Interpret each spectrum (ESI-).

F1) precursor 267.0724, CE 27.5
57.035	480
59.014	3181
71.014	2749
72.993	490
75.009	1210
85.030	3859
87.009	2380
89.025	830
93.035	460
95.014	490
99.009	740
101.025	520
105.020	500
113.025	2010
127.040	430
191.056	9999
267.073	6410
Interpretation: Ion C9H15O9-, likely [M-H]- of C9H16O9; structure open. Estimated probability 0.99.
Peak formulas, by exact mass: 57.035 = C3H5O-; 59.014 = C2H3O2-; 71.014 = C3H3O2- loss of C6H12O7; 72.993 = C2HO3- loss of C7H14O6; 75.009 = C2H3O3- loss of C7H12O6; 85.030 = C4H5O2- loss of C5H10O7; 87.009 = C3H3O3- loss of C6H12O6; 89.025 = C3H5O3- loss of C6H10O6; 93.035 = C6H5O- loss of C3H10O8; 95.014 = C5H3O2- loss of C4H12O7; 99.009 = C4H3O3- loss of C5H12O6; 101.025 = C4H5O3- loss of C5H10O6; 105.020 = C3H5O4- loss of C6H10O5; 113.025 = C5H5O3- loss of C4H10O6; 127.040 = C6H7O3- loss of C3H8O6; 191.056 = C7H11O6- loss of C2H4O3; 267.073 = C9H15O9- (precursor)

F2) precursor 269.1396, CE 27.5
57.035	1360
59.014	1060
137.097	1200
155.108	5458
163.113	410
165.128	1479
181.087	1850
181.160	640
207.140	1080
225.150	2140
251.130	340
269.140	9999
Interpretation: Ion C14H21O5-, likely [M-H]- of C14H22O5; structure open. Estimated probability 0.99.
Peak formulas, by exact mass: 57.035 = C3H5O-; 59.014 = C2H3O2-; 137.097 = C9H13O- loss of C5H8O4; 155.108 = C9H15O2- loss of C5H6O3; 163.113 = C11H15O- loss of C3H6O4; 165.128 = C11H17O- loss of C3H4O4; 181.087 = C10H13O3- loss of C4H8O2; 181.160 = C12H21O- loss of C2O4; 207.140 = C13H19O2- loss of CH2O3; 225.150 = C13H21O3- loss of CO2; 251.130 = C14H19O4- loss of H2O; 269.140 = C14H21O5- (precursor)

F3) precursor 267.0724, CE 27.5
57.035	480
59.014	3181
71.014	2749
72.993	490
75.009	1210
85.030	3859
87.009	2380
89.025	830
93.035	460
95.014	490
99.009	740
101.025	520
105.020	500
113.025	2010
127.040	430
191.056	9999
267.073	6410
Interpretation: Ion C9H15O9-, likely [M-H]- of C9H16O9; structure open. Estimated probability 0.99.
Peak formulas, by exact mass: 57.035 = C3H5O-; 59.014 = C2H3O2-; 71.014 = C3H3O2- loss of C6H12O7; 72.993 = C2HO3- loss of C7H14O6; 75.009 = C2H3O3- loss of C7H12O6; 85.030 = C4H5O2- loss of C5H10O7; 87.009 = C3H3O3- loss of C6H12O6; 89.025 = C3H5O3- loss of C6H10O6; 93.035 = C6H5O- loss of C3H10O8; 95.014 = C5H3O2- loss of C4H12O7; 99.009 = C4H3O3- loss of C5H12O6; 101.025 = C4H5O3- loss of C5H10O6; 105.020 = C3H5O4- loss of C6H10O5; 113.025 = C5H5O3- loss of C4H10O6; 127.040 = C6H7O3- loss of C3H8O6; 191.056 = C7H11O6- loss of C2H4O3; 267.073 = C9H15O9- (precursor)

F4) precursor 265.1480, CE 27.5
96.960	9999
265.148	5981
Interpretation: Composition C12H25O4S-; not identified further. Likely class: Organic sulfuric acids and derivatives. Estimated probability 1.00.
Peak formulas, by exact mass: 96.960 = HO4S- loss of C12H24; 265.148 = C12H25O4S- (precursor)

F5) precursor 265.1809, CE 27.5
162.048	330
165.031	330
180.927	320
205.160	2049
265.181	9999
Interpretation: Composition C16H25O3-; not identified further. Estimated probability 0.99.
Peak formulas, by exact mass: 205.160 = C14H21O- loss of C2H4O2; 265.181 = C16H25O3- (precursor)

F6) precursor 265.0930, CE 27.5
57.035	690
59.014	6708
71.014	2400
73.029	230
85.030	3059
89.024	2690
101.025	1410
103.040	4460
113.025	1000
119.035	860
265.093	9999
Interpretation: Ion C10H17O8-, likely [M-H]- of C10H18O8; structure open. Likely class: Organooxygen compounds. Estimated probability 0.99.
Candidates for C10H18O8 [M-H]-, with the chance of each: CC(C)(OC1OC(CO)C(O)C(O)C1O)C(=O)O 0.23; something else 0.77
Peak formulas, by exact mass: 57.035 = C3H5O-; 59.014 = C2H3O2-; 71.014 = C3H3O2- loss of C7H14O6; 85.030 = C4H5O2- loss of C6H12O6; 89.024 = C3H5O3- loss of C7H12O5; 101.025 = C4H5O3- loss of C6H12O5; 103.040 = C4H7O3- loss of C6H10O5; 113.025 = C5H5O3- loss of C5H12O5; 119.035 = C4H7O4- loss of C6H10O4; 265.093 = C10H17O8- (precursor)

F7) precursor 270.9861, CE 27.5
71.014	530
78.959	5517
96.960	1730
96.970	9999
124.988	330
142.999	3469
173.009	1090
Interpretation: Ion C6H8O10P-, likely [M-H]- of C6H9O10P; structure open. Estimated probability 0.98.
Candidates for C6H9O10P [M-H]-, with the chance of each: O=C1OC(C(O)(CO)OP(=O)(O)O)C(O)=C1O 0.10; O=C1OC(C(O)CO)C(O)=C1OOP(=O)(O)O 0.05; O=C1OC(CO)(C(O)OP(=O)(O)O)C(O)=C1O (in silico) 0.05; O=C1OC(OP(=O)(O)O)(C(O)CO)C(O)=C1O (in silico) 0.03; something else 0.77
Peak formulas, by exact mass: 71.014 = C3H3O2- loss of C3H5O8P; 78.959 = O3P- loss of C6H8O7; 96.970 = H2O4P- loss of C6H6O6; 142.999 = C5H3O5- loss of CH5O5P; 173.009 = C6H5O6- loss of H3PO4

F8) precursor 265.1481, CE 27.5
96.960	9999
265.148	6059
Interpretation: Composition C12H25O4S-; not identified further. Likely class: Organic sulfuric acids and derivatives. Estimated probability 0.92.
Peak formulas, by exact mass: 96.960 = HO4S- loss of C12H24; 265.148 = C12H25O4S- (precursor)

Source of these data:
Species named by the depositors: Crataegus pinnatifida
Acquired on: Q Exactive
Study: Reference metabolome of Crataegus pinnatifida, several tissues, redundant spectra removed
